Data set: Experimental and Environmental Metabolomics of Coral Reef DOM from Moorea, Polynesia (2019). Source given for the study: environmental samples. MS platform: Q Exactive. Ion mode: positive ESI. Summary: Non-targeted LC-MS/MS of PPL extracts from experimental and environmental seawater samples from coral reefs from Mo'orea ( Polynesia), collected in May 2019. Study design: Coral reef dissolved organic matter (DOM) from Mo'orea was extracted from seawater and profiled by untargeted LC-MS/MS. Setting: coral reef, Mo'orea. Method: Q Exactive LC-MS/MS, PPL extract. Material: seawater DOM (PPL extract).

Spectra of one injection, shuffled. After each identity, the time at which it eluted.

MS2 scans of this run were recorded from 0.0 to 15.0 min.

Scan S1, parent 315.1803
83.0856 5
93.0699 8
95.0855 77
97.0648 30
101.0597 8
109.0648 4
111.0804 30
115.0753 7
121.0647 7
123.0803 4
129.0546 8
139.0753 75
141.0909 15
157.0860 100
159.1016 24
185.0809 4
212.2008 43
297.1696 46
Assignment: Ion formula C16H27O6+; adduct and structure open. It comes off at 7.2 min.
Assigned peaks: m/z 297.1696 C16H25O5+ (loss of H2O); m/z 159.1016 C8H15O3+; m/z 157.0860 C8H13O3+; m/z 141.0909 C8H13O2+; m/z 139.0753 C8H11O2+; m/z 129.0546 C6H9O3+; m/z 121.0647 C8H9O+; m/z 115.0753 C6H11O2+; m/z 111.0804 C7H11O+; m/z 109.0648 C7H9O+; m/z 101.0597 C5H9O2+; m/z 97.0648 C6H9O+; m/z 95.0855 C7H11+; m/z 93.0699 C7H9+; m/z 83.0856 C6H11+

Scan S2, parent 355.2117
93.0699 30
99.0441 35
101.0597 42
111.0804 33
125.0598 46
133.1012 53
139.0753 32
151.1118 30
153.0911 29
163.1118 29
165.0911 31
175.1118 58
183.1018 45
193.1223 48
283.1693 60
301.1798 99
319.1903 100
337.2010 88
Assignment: Ion formula C19H31O6+; adduct and structure open. It comes off at 6.7 min.
Assigned peaks: m/z 337.2010 C19H29O5+ (loss of H2O); m/z 319.1903 C19H27O4+ (loss of 2 H2O); m/z 301.1798 C19H25O3+ (loss of 3 H2O); m/z 283.1693 C19H23O2+ (loss of H8O4); m/z 193.1223 C12H17O2+; m/z 183.1018 C10H15O3+; m/z 175.1118 C12H15O+; m/z 165.0911 C10H13O2+; m/z 163.1118 C11H15O+; m/z 153.0911 C9H13O2+; m/z 151.1118 C10H15O+; m/z 139.0753 C8H11O2+; m/z 125.0598 C7H9O2+; m/z 111.0804 C7H11O+; m/z 101.0597 C5H9O2+; m/z 99.0441 C5H7O2+; m/z 93.0699 C7H9+

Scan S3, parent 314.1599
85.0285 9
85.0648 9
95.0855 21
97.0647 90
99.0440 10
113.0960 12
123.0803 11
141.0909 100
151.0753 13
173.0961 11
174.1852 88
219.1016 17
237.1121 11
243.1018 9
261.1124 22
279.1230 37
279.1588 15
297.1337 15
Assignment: Ion formula C15H24NO6+; adduct and structure open. It comes off at 5.7 min.
Assigned peaks: m/z 297.1337 C15H21O6+ (loss of NH3); m/z 279.1230 C15H19O5+ (loss of H2O + NH3); m/z 261.1124 C15H17O4+ (loss of 2 H2O + NH3); m/z 243.1018 C15H15O3+ (loss of H9NO3); m/z 237.1121 C13H17O4+ (loss of C2H7NO2); m/z 219.1016 C13H15O3+ (loss of C2H9NO3); m/z 173.0961 C12H13O+; m/z 151.0753 C9H11O2+; m/z 141.0909 C8H13O2+; m/z 113.0960 C7H13O+; m/z 99.0440 C5H7O2+; m/z 97.0647 C6H9O+; m/z 95.0855 C7H11+; m/z 85.0648 C5H9O+; m/z 85.0285 C4H5O2+

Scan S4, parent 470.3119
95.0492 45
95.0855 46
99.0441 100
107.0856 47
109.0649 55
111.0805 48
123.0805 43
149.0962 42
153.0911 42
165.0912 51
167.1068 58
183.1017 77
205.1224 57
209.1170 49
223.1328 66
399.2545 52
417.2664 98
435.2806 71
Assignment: Ion C25H44NO7+, likely [M+NH4]+ of C25H40O7; structure open. It comes off at 8.7 min.
Assigned peaks: m/z 223.1328 C13H19O3+; m/z 209.1170 C12H17O3+; m/z 205.1224 C13H17O2+; m/z 183.1017 C10H15O3+; m/z 167.1068 C10H15O2+; m/z 165.0912 C10H13O2+; m/z 153.0911 C9H13O2+; m/z 111.0805 C7H11O+; m/z 109.0649 C7H9O+; m/z 107.0856 C8H11+; m/z 99.0441 C5H7O2+; m/z 95.0855 C7H11+; m/z 95.0492 C6H7O+

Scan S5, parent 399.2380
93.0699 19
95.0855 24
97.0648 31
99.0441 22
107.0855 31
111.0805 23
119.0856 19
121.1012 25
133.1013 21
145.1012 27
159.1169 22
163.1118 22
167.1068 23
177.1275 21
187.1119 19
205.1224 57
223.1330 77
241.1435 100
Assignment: Ion formula C21H35O7+; adduct and structure open. It comes off at 8.8 min.
Assigned peaks: m/z 241.1435 C13H21O4+; m/z 223.1330 C13H19O3+; m/z 205.1224 C13H17O2+; m/z 187.1119 C13H15O+; m/z 177.1275 C12H17O+; m/z 167.1068 C10H15O2+; m/z 163.1118 C11H15O+; m/z 159.1169 C12H15+; m/z 145.1012 C11H13+; m/z 119.0856 C9H11+; m/z 111.0805 C7H11O+; m/z 107.0855 C8H11+; m/z 99.0441 C5H7O2+; m/z 97.0648 C6H9O+; m/z 95.0855 C7H11+; m/z 93.0699 C7H9+

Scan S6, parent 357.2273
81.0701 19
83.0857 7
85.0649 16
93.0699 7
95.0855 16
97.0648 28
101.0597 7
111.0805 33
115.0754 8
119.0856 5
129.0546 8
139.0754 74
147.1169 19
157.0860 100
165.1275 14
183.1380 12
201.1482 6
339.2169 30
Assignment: Ion C19H33O6+, likely [M+H]+ of C19H32O6; structure open. It comes off at 9.5 min.
Assigned peaks: m/z 339.2169 C19H31O5+ (loss of H2O); m/z 201.1482 C11H21O3+; m/z 183.1380 C11H19O2+; m/z 165.1275 C11H17O+; m/z 157.0860 C8H13O3+; m/z 147.1169 C11H15+; m/z 139.0754 C8H11O2+; m/z 129.0546 C6H9O3+; m/z 119.0856 C9H11+; m/z 115.0754 C6H11O2+; m/z 111.0805 C7H11O+; m/z 101.0597 C5H9O2+; m/z 97.0648 C6H9O+; m/z 95.0855 C7H11+; m/z 93.0699 C7H9+; m/z 85.0649 C5H9O+; m/z 83.0857 C6H11+; m/z 81.0701 C6H9+

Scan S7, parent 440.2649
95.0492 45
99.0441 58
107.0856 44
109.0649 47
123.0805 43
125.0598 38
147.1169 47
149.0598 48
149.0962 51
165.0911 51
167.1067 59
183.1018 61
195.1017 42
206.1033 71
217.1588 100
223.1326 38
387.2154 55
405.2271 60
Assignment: Ion formula C23H38NO7+; adduct and structure open. It comes off at 8.6 min.
Assigned peaks: m/z 405.2271 C23H33O6+ (loss of H2O + NH3); m/z 223.1326 C13H19O3+; m/z 217.1588 C15H21O+; m/z 206.1033 C8H16NO5+; m/z 195.1017 C11H15O3+; m/z 183.1018 C10H15O3+; m/z 167.1067 C10H15O2+; m/z 165.0911 C10H13O2+; m/z 149.0598 C9H9O2+; m/z 147.1169 C11H15+; m/z 125.0598 C7H9O2+; m/z 109.0649 C7H9O+; m/z 107.0856 C8H11+; m/z 99.0441 C5H7O2+; m/z 95.0492 C6H7O+

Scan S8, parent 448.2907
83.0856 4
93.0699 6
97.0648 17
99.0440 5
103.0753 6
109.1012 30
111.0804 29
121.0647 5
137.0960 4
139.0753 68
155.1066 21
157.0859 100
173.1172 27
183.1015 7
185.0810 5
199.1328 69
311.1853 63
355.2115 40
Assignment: Ion C22H42NO8+, likely [M+NH4]+ of C22H38O8; structure open. It comes off at 9.5 min.
Assigned peaks: m/z 355.2115 C19H31O6+ (loss of C3H11NO2); m/z 199.1328 C11H19O3+; m/z 185.0810 C9H13O4+; m/z 183.1015 C10H15O3+; m/z 173.1172 C9H17O3+; m/z 157.0859 C8H13O3+; m/z 155.1066 C9H15O2+; m/z 139.0753 C8H11O2+; m/z 137.0960 C9H13O+; m/z 121.0647 C8H9O+; m/z 111.0804 C7H11O+; m/z 109.1012 C8H13+; m/z 103.0753 C5H11O2+; m/z 99.0440 C5H7O2+; m/z 97.0648 C6H9O+; m/z 93.0699 C7H9+; m/z 83.0856 C6H11+

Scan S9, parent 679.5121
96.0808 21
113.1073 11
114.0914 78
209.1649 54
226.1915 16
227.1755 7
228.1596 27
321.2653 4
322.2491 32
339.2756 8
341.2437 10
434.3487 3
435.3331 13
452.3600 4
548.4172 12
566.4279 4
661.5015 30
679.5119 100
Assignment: Ion formula C36H67N6O6+; adduct and structure open. It comes off at 5.2 min.
Assigned peaks: m/z 679.5119 C36H67N6O6+ precursor; m/z 661.5015 C36H65N6O5+ (loss of H2O); m/z 566.4279 C30H56N5O5+; m/z 548.4172 C30H54N5O4+; m/z 452.3600 C24H46N5O3+; m/z 435.3331 C24H43N4O3+; m/z 341.2437 C18H33N2O4+; m/z 339.2756 C18H35N4O2+; m/z 322.2491 C18H32N3O2+; m/z 321.2653 C18H33N4O+; m/z 228.1596 C12H22NO3+; m/z 227.1755 C12H23N2O2+; m/z 226.1915 C12H24N3O+; m/z 209.1649 C12H21N2O+; m/z 114.0914 C6H12NO+; m/z 113.1073 C6H13N2+; m/z 96.0808 C6H10N+

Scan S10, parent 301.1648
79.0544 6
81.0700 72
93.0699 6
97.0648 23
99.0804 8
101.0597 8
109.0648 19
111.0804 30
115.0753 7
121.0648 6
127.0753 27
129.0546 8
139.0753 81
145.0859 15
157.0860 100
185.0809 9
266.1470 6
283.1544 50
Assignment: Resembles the [M+H]+ spectrum of ascr#7 (CC(CCC=CC(=O)O)OC1OC(C)C(O)CC1O, m/z 275.1489); the precursor differs by +C2H2. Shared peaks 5, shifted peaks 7. Ion C15H25O6+, neutral C15H24O6. The formula is firmer than the structure. It comes off at 6.4 min.
Assigned peaks: m/z 283.1544 C15H23O5+ (loss of H2O); m/z 157.0860 C8H13O3+; m/z 145.0859 C7H13O3+; m/z 139.0753 C8H11O2+; m/z 127.0753 C7H11O2+; m/z 121.0648 C8H9O+; m/z 111.0804 C7H11O+; m/z 109.0648 C7H9O+; m/z 81.0700 C6H9+

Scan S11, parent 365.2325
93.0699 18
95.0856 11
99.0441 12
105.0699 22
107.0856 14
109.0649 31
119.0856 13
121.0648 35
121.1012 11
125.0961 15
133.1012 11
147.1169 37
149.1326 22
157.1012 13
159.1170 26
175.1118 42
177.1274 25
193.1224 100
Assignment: Ion formula C21H33O5+; adduct and structure open. It comes off at 8.8 min.
Assigned peaks: m/z 193.1224 C12H17O2+; m/z 177.1274 C12H17O+; m/z 175.1118 C12H15O+; m/z 159.1170 C12H15+; m/z 157.1012 C12H13+; m/z 149.1326 C11H17+; m/z 147.1169 C11H15+; m/z 125.0961 C8H13O+; m/z 121.0648 C8H9O+; m/z 119.0856 C9H11+; m/z 109.0649 C7H9O+; m/z 107.0856 C8H11+; m/z 105.0699 C8H9+; m/z 99.0441 C5H7O2+; m/z 95.0856 C7H11+; m/z 93.0699 C7H9+

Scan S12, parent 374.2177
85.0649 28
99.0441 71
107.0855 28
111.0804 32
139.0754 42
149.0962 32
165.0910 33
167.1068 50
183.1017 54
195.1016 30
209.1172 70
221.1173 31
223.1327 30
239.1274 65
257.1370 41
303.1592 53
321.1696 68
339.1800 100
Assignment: Ion formula C18H32NO7+; adduct and structure open. It comes off at 6.3 min.
Assigned peaks: m/z 339.1800 C18H27O6+ (loss of H2O + NH3); m/z 321.1696 C18H25O5+ (loss of 2 H2O + NH3); m/z 303.1592 C18H23O4+ (loss of H9NO3); m/z 239.1274 C13H19O4+; m/z 223.1327 C13H19O3+; m/z 209.1172 C12H17O3+; m/z 195.1016 C11H15O3+; m/z 183.1017 C10H15O3+; m/z 167.1068 C10H15O2+; m/z 165.0910 C10H13O2+; m/z 139.0754 C8H11O2+; m/z 111.0804 C7H11O+; m/z 107.0855 C8H11+; m/z 99.0441 C5H7O2+; m/z 85.0649 C5H9O+

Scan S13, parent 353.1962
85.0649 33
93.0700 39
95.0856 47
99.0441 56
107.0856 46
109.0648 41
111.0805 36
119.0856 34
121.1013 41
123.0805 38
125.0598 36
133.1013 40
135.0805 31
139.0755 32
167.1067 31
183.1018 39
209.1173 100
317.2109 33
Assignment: Ion formula C19H29O6+; adduct and structure open. It comes off at 7.7 min.
Assigned peaks: m/z 209.1173 C12H17O3+; m/z 183.1018 C10H15O3+; m/z 167.1067 C10H15O2+; m/z 139.0755 C8H11O2+; m/z 125.0598 C7H9O2+; m/z 119.0856 C9H11+; m/z 111.0805 C7H11O+; m/z 109.0648 C7H9O+; m/z 107.0856 C8H11+; m/z 99.0441 C5H7O2+; m/z 95.0856 C7H11+; m/z 93.0700 C7H9+; m/z 85.0649 C5H9O+

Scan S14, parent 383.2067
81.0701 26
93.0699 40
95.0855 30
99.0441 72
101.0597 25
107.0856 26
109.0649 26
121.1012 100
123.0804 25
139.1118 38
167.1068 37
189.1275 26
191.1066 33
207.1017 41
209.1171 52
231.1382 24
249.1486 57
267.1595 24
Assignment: Ion formula C20H31O7+; adduct and structure open. It comes off at 8.4 min.
Assigned peaks: m/z 267.1595 C15H23O4+; m/z 249.1486 C15H21O3+; m/z 231.1382 C15H19O2+; m/z 209.1171 C12H17O3+; m/z 207.1017 C12H15O3+; m/z 191.1066 C12H15O2+; m/z 189.1275 C13H17O+; m/z 167.1068 C10H15O2+; m/z 139.1118 C9H15O+; m/z 109.0649 C7H9O+; m/z 107.0856 C8H11+; m/z 101.0597 C5H9O2+; m/z 99.0441 C5H7O2+; m/z 95.0855 C7H11+; m/z 93.0699 C7H9+; m/z 81.0701 C6H9+

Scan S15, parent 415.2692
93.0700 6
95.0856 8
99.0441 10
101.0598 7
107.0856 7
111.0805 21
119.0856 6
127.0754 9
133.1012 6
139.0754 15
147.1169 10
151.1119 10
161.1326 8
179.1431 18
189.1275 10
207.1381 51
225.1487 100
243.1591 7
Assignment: Ion C22H39O7+, likely [M+H]+ of C22H38O7; structure open. It comes off at 8.9 min.
Assigned peaks: m/z 243.1591 C13H23O4+; m/z 225.1487 C13H21O3+; m/z 207.1381 C13H19O2+; m/z 189.1275 C13H17O+; m/z 179.1431 C12H19O+; m/z 161.1326 C12H17+; m/z 151.1119 C10H15O+; m/z 147.1169 C11H15+; m/z 139.0754 C8H11O2+; m/z 127.0754 C7H11O2+; m/z 119.0856 C9H11+; m/z 111.0805 C7H11O+; m/z 107.0856 C8H11+; m/z 101.0598 C5H9O2+; m/z 99.0441 C5H7O2+; m/z 95.0856 C7H11+; m/z 93.0700 C7H9+

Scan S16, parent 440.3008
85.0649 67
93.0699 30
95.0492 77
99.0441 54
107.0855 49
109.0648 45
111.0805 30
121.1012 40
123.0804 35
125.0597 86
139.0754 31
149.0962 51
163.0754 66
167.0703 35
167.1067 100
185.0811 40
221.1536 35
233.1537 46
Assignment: Ion formula C24H42NO6+; adduct and structure open. It comes off at 9.3 min.
Assigned peaks: m/z 233.1537 C15H21O2+; m/z 221.1536 C14H21O2+; m/z 185.0811 C9H13O4+; m/z 167.1067 C10H15O2+; m/z 167.0703 C9H11O3+; m/z 163.0754 C10H11O2+; m/z 139.0754 C8H11O2+; m/z 125.0597 C7H9O2+; m/z 111.0805 C7H11O+; m/z 109.0648 C7H9O+; m/z 107.0855 C8H11+; m/z 99.0441 C5H7O2+; m/z 95.0492 C6H7O+; m/z 93.0699 C7H9+; m/z 85.0649 C5H9O+

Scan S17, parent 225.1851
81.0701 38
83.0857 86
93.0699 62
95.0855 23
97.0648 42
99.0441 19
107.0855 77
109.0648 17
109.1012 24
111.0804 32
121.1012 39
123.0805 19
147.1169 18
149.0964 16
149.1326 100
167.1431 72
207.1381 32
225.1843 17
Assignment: Ion formula C14H25O2+; adduct and structure open. It comes off at 6.5 min.
Assigned peaks: m/z 225.1843 C14H25O2+ precursor; m/z 167.1431 C11H19O+ (loss of C3H6O); m/z 149.1326 C11H17+ (loss of C3H8O2); m/z 147.1169 C11H15+ (loss of C3H10O2); m/z 111.0804 C7H11O+; m/z 109.1012 C8H13+; m/z 109.0648 C7H9O+; m/z 107.0855 C8H11+; m/z 99.0441 C5H7O2+; m/z 97.0648 C6H9O+; m/z 95.0855 C7H11+; m/z 93.0699 C7H9+; m/z 83.0857 C6H11+; m/z 81.0701 C6H9+

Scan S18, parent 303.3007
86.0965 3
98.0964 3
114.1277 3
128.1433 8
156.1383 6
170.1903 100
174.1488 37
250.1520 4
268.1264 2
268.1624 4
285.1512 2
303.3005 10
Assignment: Ion C17H39N2O2+, likely [M+H]+ of C17H38N2O2; structure open. Likely class: Organonitrogen compounds. It comes off at 5.2 min.
Chance of each structure for C17H38N2O2 [M+H]+: CCCCN(CCCC)CC(C)N(CC(C)O)CC(C)O: 11%; CCCCN(CCCC)C(C)CN(CC(C)O)CC(C)O: 3%; CCCCN(CCCC)C(CC)N(CC(C)O)CC(C)O (in silico): 3%; CCCCN(CCCC)CCCN(CC(C)O)CC(C)O: 3%; not listed: 80%
Assigned peaks: m/z 303.3005 C17H39N2O2+ precursor; m/z 174.1488 C9H20NO2+; m/z 170.1903 C11H24N+; m/z 156.1383 C9H18NO+; m/z 128.1433 C8H18N+

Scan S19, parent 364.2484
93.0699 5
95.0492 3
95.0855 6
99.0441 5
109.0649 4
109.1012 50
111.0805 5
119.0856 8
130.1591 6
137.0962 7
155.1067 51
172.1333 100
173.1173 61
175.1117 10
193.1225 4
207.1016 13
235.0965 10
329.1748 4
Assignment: Ion formula C21H34NO4+; adduct and structure open. It comes off at 8.1 min.
Assigned peaks: m/z 235.0965 C13H15O4+; m/z 207.1016 C12H15O3+; m/z 193.1225 C12H17O2+; m/z 175.1117 C12H15O+; m/z 173.1173 C9H17O3+; m/z 172.1333 C9H18NO2+; m/z 155.1067 C9H15O2+; m/z 137.0962 C9H13O+; m/z 119.0856 C9H11+; m/z 111.0805 C7H11O+; m/z 109.1012 C8H13+; m/z 99.0441 C5H7O2+; m/z 95.0855 C7H11+; m/z 93.0699 C7H9+

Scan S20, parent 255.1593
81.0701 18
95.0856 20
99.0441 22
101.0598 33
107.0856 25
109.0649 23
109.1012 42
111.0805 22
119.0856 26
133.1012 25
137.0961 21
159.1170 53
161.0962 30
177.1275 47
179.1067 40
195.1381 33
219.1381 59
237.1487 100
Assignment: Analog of 7-methylidene-10-oxo-4-propan-2-ylundec-5-enoic acid (C=C(C=CC(CCC(=O)O)C(C)C)CCC(C)=O); mass difference +1.9793, +O -CH2. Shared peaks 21, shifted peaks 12. Likely C14H22O4, observed as [M+H]+. The formula is firmer than the structure. It comes off at 6.4 min.
Assigned peaks: m/z 237.1487 C14H21O3+ (loss of H2O); m/z 219.1381 C14H19O2+ (loss of 2 H2O); m/z 195.1381 C12H19O2+ (loss of C2H4O2); m/z 179.1067 C11H15O2+ (loss of C3H8O2); m/z 177.1275 C12H17O+ (loss of C2H6O3); m/z 161.0962 C11H13O+ (loss of C3H10O3); m/z 159.1170 C12H15+ (loss of C2H8O4); m/z 137.0961 C9H13O+; m/z 119.0856 C9H11+; m/z 111.0805 C7H11O+; m/z 109.1012 C8H13+; m/z 109.0649 C7H9O+; m/z 107.0856 C8H11+; m/z 101.0598 C5H9O2+; m/z 99.0441 C5H7O2+; m/z 95.0856 C7H11+; m/z 81.0701 C6H9+

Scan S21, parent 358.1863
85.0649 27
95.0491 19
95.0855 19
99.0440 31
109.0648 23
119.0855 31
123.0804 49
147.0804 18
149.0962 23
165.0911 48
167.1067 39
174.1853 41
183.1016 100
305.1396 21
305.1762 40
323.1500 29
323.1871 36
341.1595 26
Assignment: Ion formula C17H28NO7+; adduct and structure open. It comes off at 5.8 min.
Assigned peaks: m/z 341.1595 C17H25O7+ (loss of NH3); m/z 323.1500 C17H23O6+ (loss of H2O + NH3); m/z 183.1016 C10H15O3+; m/z 174.1853 C10H24NO+; m/z 167.1067 C10H15O2+; m/z 165.0911 C10H13O2+; m/z 147.0804 C10H11O+; m/z 119.0855 C9H11+; m/z 109.0648 C7H9O+; m/z 99.0440 C5H7O2+; m/z 95.0855 C7H11+; m/z 95.0491 C6H7O+; m/z 85.0649 C5H9O+
